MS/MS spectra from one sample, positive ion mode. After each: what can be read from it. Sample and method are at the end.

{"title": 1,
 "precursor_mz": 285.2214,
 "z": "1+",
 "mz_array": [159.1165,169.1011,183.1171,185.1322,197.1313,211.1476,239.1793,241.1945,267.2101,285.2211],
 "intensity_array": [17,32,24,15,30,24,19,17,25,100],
 "label": ["C12H15+","C13H13+","C14H15+","C14H17+","","C16H19+","C18H23+","C18H25+","C20H27+","C20H29O+ precursor"]}
Annotation: Composition C20H29O+; not identified further. It comes off at 6.9 min.

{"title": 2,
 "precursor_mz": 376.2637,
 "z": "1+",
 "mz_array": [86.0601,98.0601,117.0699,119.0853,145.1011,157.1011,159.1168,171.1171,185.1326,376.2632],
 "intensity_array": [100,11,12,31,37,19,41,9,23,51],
 "label": ["C4H8NO+","C5H8NO+","C9H9+","C9H11+","C11H13+","C12H13+","C12H15+","C13H15+","C14H17+","C26H34NO+ precursor"]}
Annotation: Tentative composition C26H34NO+. It comes off at 7.3 min.

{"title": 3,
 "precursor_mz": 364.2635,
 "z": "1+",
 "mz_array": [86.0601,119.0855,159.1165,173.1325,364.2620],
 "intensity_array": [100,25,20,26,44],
 "label": ["C4H8NO+","C9H11+","C12H15+","C13H17+","C25H34NO+ precursor"]}
Annotation: Composition C25H34NO+; not identified further. It comes off at 7.4 min.

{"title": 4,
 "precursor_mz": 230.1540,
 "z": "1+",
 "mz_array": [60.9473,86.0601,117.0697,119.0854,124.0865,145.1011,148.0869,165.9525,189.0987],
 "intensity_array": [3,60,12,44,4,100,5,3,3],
 "label": ["","C4H8NO+","C9H9+","C9H11+","","C11H13+","","",""]}
Annotation: Composition C15H20NO+; not identified further. It comes off at 7.4 min.

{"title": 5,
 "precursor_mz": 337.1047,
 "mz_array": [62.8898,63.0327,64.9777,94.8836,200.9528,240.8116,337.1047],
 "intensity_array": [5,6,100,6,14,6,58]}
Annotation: Not annotated. It comes off at 7.9 min.

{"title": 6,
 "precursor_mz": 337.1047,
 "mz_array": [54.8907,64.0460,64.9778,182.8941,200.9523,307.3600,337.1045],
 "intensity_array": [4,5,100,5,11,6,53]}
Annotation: Unknown. It comes off at 8.3 min.

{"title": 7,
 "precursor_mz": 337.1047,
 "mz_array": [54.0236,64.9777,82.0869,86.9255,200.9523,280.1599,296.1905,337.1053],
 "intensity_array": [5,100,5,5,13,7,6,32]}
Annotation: No confident match or formula. It comes off at 9.0 min.

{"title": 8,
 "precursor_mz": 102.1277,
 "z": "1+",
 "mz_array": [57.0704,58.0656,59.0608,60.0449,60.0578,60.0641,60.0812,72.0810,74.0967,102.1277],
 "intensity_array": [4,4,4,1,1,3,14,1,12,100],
 "label": ["C4H9+","C3H8N+","","","","","C3H10N+","C4H10N+","C4H12N+","C6H16N+ precursor"]}
Annotation: Composition C6H16N+; not identified further. Class: Organonitrogen compounds. It comes off at 11.8 min.

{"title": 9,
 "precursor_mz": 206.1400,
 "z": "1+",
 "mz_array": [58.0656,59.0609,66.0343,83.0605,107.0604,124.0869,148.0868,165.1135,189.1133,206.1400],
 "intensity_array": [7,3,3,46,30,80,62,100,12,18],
 "label": ["C3H8N+","","","C4H7N2+","C6H7N2+","C6H10N3+","C8H10N3+","C8H13N4+","C10H13N4+","C10H16N5+ precursor"]}
Annotation: Composition C10H16N5+; not identified further. It comes off at 11.8 min.

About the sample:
Source given for the study: environmental samples
Acquired on: Q Exactive
This injection: method: C18 reversed-phase, positive mode, Q Exactive DDA; material: soil
Project: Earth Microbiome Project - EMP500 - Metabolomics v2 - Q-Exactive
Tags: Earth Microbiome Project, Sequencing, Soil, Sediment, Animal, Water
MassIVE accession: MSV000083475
